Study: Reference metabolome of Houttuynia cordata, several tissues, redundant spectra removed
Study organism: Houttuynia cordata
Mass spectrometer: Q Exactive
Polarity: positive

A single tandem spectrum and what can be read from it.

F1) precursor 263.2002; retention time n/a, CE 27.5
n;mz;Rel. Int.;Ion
1;263.200;10000;precursor
2;123.044;300;
3;109.029;8872;C6H5O2+
4;105.070;180;
5;95.086;380;C7H11+
6;93.070;280;
7;83.086;200;
8;81.070;470;C6H9+
9;81.034;2111;C5H5O+
10;79.055;210;
11;69.071;310;
12;67.055;560;C5H7+
13;57.071;310;
14;55.055;340;
15;53.039;660;C4H5+
16;53.003;310;

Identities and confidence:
F1 (263.2002): Composition C17H27O2+; not identified further.
Possible structures for C17H28O3 [M+H-H2O]+ (probability): 5-dodecylfuran-2-carboxylic acid, CCCCCCCCCCCCc1ccc(C(=O)O)o1 (0.11) | not listed (0.89)
